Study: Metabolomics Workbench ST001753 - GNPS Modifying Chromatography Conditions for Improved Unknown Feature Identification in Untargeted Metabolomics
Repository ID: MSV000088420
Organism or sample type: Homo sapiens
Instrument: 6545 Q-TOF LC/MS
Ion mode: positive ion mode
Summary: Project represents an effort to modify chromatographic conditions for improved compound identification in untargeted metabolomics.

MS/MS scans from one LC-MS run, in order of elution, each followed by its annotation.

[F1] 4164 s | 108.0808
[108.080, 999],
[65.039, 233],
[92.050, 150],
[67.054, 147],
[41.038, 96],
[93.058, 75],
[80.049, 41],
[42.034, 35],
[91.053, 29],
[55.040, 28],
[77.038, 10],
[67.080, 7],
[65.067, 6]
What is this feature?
C7H9N, seen as [M+H]+. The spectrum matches 2,6-Dimethylpyridine, Cc1cccc(C)n1 (MSI level 2).
Fragment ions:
- m/z 41.038 C3H5+ loss of C4H5N
- m/z 42.034 C2H4N+ loss of C5H6
- m/z 65.039 C5H5+ loss of C2H5N
- m/z 67.054 C5H7+ loss of C2H3N
- m/z 80.049 C5H6N+ loss of C2H4
- m/z 92.050 C6H6N+ loss of CH4
- m/z 93.058 C6H7N+•
- m/z 108.080 C7H10N+ precursor

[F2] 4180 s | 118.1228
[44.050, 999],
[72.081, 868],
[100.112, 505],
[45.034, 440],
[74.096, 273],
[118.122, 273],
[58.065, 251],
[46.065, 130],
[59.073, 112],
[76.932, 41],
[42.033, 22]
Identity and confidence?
N,N-Diethylethanolamine, C6H15NO, [M+H]+, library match (level 2). SMILES CCN(CC)CCO.
Fragment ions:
- m/z 44.050 C2H6N+ loss of C4H10O
- m/z 45.034 C2H5O+ loss of C4H11N
- m/z 46.065 C2H8N+ loss of C4H8O
- m/z 58.065 C3H8N+ loss of C3H8O
- m/z 72.081 C4H10N+ loss of C2H6O
- m/z 74.096 C4H12N+ loss of C2H4O
- m/z 100.112 C6H14N+ loss of H2O
- m/z 118.122 C6H16NO+ precursor

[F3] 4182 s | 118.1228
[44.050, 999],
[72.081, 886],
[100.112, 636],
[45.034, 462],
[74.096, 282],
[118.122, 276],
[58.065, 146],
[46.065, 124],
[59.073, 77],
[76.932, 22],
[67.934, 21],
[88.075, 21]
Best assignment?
Neutral formula C6H15NO ([M+H]+); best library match N,N-Diethylethanolamine, SMILES C(C)N(CC)CCO.
Fragment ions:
- m/z 44.050 C2H6N+ loss of C4H10O
- m/z 45.034 C2H5O+ loss of C4H11N
- m/z 46.065 C2H8N+ loss of C4H8O
- m/z 58.065 C3H8N+ loss of C3H8O
- m/z 72.081 C4H10N+ loss of C2H6O
- m/z 74.096 C4H12N+ loss of C2H4O
- m/z 100.112 C6H14N+ loss of H2O
- m/z 118.122 C6H16NO+ precursor

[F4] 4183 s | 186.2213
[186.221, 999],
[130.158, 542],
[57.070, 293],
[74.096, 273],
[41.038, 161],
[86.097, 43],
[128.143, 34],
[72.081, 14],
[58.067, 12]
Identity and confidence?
Putatively Tributylamine (C12H27N, [M+H]+): C(CCC)N(CCCC)CCCC Stereochemistry is not determined.
Fragment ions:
- m/z 57.070 C4H9+ (piece *CCCC)
- m/z 72.081 C4H10N+
- m/z 74.096 C4H12N+
- m/z 86.097 C5H12N+
- m/z 128.143 C8H18N+ (piece *N(CCCC)CCCC)
- m/z 130.158 C8H20N+ (piece *N(CCCC)CCCC)
- m/z 186.221 C12H28N+ precursor

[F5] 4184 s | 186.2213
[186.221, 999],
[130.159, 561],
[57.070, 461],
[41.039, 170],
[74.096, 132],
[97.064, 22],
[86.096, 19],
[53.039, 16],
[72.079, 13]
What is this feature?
Composition C12H28N+; not identified further. Estimated probability 1.00.
Fragment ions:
- m/z 41.039 C3H5+
- m/z 57.070 C4H9+
- m/z 74.096 C4H12N+
- m/z 130.159 C8H20N+ loss of C4H8
- m/z 186.221 C12H28N+ precursor

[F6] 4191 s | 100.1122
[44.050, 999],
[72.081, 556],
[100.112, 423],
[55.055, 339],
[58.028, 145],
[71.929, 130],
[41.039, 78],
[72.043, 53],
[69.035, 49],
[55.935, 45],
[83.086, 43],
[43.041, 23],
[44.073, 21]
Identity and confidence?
Ion C6H14N+, likely [M+H]+ of C6H13N; structure open. Estimated probability 0.97.
Fragment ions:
- m/z 41.039 C3H5+ loss of C3H9N
- m/z 44.050 C2H6N+ loss of C4H8
- m/z 55.055 C4H7+ loss of C2H7N
- m/z 72.081 C4H10N+ loss of C2H4
- m/z 83.086 C6H11+ loss of NH3
- m/z 100.112 C6H14N+ precursor
Ranked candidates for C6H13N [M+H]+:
- CC1CCCCN1: 0.13
- Cyclohexylamine, NC1CCCCC1: 0.06
- 2,5-dimethylpyrrolidine, CC1CCC(C)N1: 0.03
- other: 0.78

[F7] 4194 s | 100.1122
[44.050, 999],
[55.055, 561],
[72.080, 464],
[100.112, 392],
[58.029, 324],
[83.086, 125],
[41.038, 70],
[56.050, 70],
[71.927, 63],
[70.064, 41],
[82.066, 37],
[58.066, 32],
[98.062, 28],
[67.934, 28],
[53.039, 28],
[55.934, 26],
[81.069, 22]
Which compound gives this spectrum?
Composition C6H14N+; not identified further. Estimated probability 1.00.
Fragment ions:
- m/z 41.038 C3H5+ loss of C3H9N
- m/z 44.050 C2H6N+ loss of C4H8
- m/z 55.055 C4H7+ loss of C2H7N
- m/z 56.050 C3H6N+ loss of C3H8
- m/z 72.080 C4H10N+ loss of C2H4
- m/z 83.086 C6H11+ loss of NH3
- m/z 100.112 C6H14N+ precursor

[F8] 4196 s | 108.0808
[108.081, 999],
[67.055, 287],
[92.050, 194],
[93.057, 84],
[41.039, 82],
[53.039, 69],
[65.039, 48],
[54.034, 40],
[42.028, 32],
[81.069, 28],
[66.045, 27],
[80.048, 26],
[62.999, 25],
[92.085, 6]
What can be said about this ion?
Formula C7H9N, ion [M+H]+. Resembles 2,6-Dimethylpyridine (Cc1cccc(C)n1) but not peak for peak; possibly an isomer.
Fragment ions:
- m/z 41.039 C3H5+ loss of C4H5N
- m/z 65.039 C5H5+ loss of C2H5N
- m/z 67.055 C5H7+ loss of C2H3N
- m/z 92.050 C6H6N+ loss of CH4
- m/z 93.057 C6H7N+•
- m/z 108.081 C7H10N+ precursor

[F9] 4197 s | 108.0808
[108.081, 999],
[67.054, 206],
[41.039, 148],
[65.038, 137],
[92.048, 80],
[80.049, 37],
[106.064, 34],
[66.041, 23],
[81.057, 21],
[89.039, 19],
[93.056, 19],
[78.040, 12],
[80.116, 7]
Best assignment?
[M+H]+ of 2,6-Dimethylpyridine (C7H9N); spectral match. Cc1cccc(C)n1.
Fragment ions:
- m/z 41.039 C3H5+ loss of C4H5N
- m/z 65.038 C5H5+ loss of C2H5N
- m/z 67.054 C5H7+ loss of C2H3N
- m/z 80.049 C5H6N+ loss of C2H4
- m/z 92.048 C6H6N+ loss of CH4
- m/z 108.081 C7H10N+ precursor

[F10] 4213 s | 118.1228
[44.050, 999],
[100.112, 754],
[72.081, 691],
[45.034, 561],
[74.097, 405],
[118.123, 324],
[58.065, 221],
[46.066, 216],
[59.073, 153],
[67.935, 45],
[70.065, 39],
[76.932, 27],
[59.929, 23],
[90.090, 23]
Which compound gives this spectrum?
[M+H]+ of N,N-Diethylethanolamine (C6H15NO); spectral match. CCN(CC)CCO.
Fragment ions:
- m/z 44.050 C2H6N+ loss of C4H10O
- m/z 45.034 C2H5O+ loss of C4H11N
- m/z 46.066 C2H8N+ loss of C4H8O
- m/z 58.065 C3H8N+ loss of C3H8O
- m/z 70.065 C4H8N+ loss of C2H8O
- m/z 72.081 C4H10N+ loss of C2H6O
- m/z 74.097 C4H12N+ loss of C2H4O
- m/z 100.112 C6H14N+ loss of H2O
- m/z 118.123 C6H16NO+ precursor

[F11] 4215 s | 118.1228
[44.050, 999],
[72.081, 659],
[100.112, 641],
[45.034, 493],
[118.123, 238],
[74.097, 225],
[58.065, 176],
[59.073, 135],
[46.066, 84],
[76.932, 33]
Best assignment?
Putatively N,N-Diethylethanolamine (C6H15NO, [M+H]+): CCN(CC)CCO.
Fragment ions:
- m/z 44.050 C2H6N+ loss of C4H10O
- m/z 45.034 C2H5O+ loss of C4H11N
- m/z 58.065 C3H8N+ loss of C3H8O
- m/z 72.081 C4H10N+ loss of C2H6O
- m/z 74.097 C4H12N+ loss of C2H4O
- m/z 100.112 C6H14N+ loss of H2O
- m/z 118.123 C6H16NO+ precursor

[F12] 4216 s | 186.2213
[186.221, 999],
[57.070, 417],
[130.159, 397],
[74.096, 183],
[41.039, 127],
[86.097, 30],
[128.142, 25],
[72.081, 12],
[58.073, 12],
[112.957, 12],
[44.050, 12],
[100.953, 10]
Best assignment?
[M+H]+ of Tributylamine (C12H27N); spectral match. CCCCN(CCCC)CCCC.
Fragment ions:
- m/z 57.070 C4H9+ (piece *CCCC)
- m/z 72.081 C4H10N+
- m/z 74.096 C4H12N+
- m/z 86.097 C5H12N+
- m/z 128.142 C8H18N+ (piece *N(CCCC)CCCC)
- m/z 130.159 C8H20N+ (piece *N(CCCC)CCCC)
- m/z 186.221 C12H28N+ precursor

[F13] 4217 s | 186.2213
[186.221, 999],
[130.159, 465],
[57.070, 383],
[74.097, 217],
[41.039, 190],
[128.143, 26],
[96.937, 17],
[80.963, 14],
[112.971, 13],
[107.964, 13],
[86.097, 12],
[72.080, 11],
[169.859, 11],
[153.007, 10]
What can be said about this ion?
Composition C12H28N+; not identified further. Estimated probability 1.00.
Fragment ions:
- m/z 41.039 C3H5+
- m/z 57.070 C4H9+
- m/z 74.097 C4H12N+
- m/z 128.143 C8H18N+ loss of C4H10
- m/z 130.159 C8H20N+ loss of C4H8
- m/z 186.221 C12H28N+ precursor

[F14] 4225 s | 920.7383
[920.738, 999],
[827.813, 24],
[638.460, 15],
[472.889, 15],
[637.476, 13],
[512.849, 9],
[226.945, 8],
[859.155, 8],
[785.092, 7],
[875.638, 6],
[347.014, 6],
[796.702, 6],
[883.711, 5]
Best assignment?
No annotation.

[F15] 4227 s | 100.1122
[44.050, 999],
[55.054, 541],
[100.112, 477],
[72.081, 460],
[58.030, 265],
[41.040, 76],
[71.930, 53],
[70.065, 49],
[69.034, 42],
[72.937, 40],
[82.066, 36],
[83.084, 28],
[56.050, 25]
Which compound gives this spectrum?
Ion C6H14N+, likely [M+H]+ of C6H13N; structure open. Estimated probability 0.97.
Fragment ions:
- m/z 44.050 C2H6N+ loss of C4H8
- m/z 55.054 C4H7+ loss of C2H7N
- m/z 70.065 C4H8N+ loss of C2H6
- m/z 72.081 C4H10N+ loss of C2H4
- m/z 100.112 C6H14N+ precursor
Ranked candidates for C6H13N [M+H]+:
- CC1CCCCN1: 0.13
- Cyclohexylamine, NC1CCCCC1: 0.06
- 2,5-dimethylpyrrolidine, CC1CCC(C)N1: 0.03
- other: 0.78

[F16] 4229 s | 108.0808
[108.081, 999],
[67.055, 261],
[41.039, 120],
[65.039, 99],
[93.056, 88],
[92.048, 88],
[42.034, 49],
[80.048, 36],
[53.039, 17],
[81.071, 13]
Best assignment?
[M+H]+ of 2,6-Dimethylpyridine (C7H9N); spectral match. Cc1cccc(C)n1.
Fragment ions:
- m/z 41.039 C3H5+ loss of C4H5N
- m/z 42.034 C2H4N+ loss of C5H6
- m/z 65.039 C5H5+ loss of C2H5N
- m/z 67.055 C5H7+ loss of C2H3N
- m/z 108.081 C7H10N+ precursor

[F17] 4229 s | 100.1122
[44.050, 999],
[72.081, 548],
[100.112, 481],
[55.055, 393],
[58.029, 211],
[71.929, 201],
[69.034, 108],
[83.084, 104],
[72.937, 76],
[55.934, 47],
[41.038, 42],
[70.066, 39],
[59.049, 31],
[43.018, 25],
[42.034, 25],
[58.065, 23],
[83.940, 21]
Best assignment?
Ion C6H14N+, likely [M+H]+ of C6H13N; structure open. Estimated probability 0.97.
Fragment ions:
- m/z 41.038 C3H5+ loss of C3H9N
- m/z 44.050 C2H6N+ loss of C4H8
- m/z 55.055 C4H7+ loss of C2H7N
- m/z 72.081 C4H10N+ loss of C2H4
- m/z 83.084 C6H11+ loss of NH3
- m/z 100.112 C6H14N+ precursor
Ranked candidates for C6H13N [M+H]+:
- CC1CCCCN1: 0.13
- Cyclohexylamine, NC1CCCCC1: 0.06
- 2,5-dimethylpyrrolidine, CC1CCC(C)N1: 0.03
- other: 0.78

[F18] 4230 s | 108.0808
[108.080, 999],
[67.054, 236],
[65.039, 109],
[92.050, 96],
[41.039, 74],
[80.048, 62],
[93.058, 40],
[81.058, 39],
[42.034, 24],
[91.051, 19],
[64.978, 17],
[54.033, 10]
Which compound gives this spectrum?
[M+H]+ of 2,6-Dimethylpyridine (C7H9N); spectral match. Cc1cccc(C)n1.
Fragment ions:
- m/z 41.039 C3H5+ loss of C4H5N
- m/z 42.034 C2H4N+ loss of C5H6
- m/z 65.039 C5H5+ loss of C2H5N
- m/z 67.054 C5H7+ loss of C2H3N
- m/z 80.048 C5H6N+ loss of C2H4
- m/z 92.050 C6H6N+ loss of CH4
- m/z 93.058 C6H7N+•
- m/z 108.080 C7H10N+ precursor

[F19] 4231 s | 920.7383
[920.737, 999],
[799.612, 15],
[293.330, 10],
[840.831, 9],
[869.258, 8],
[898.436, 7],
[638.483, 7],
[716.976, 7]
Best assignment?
No annotation.

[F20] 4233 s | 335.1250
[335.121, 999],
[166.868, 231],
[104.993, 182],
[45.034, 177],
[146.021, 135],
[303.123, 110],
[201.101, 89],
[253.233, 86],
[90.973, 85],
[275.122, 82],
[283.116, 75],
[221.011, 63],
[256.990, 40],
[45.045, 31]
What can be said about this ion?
Not annotated.
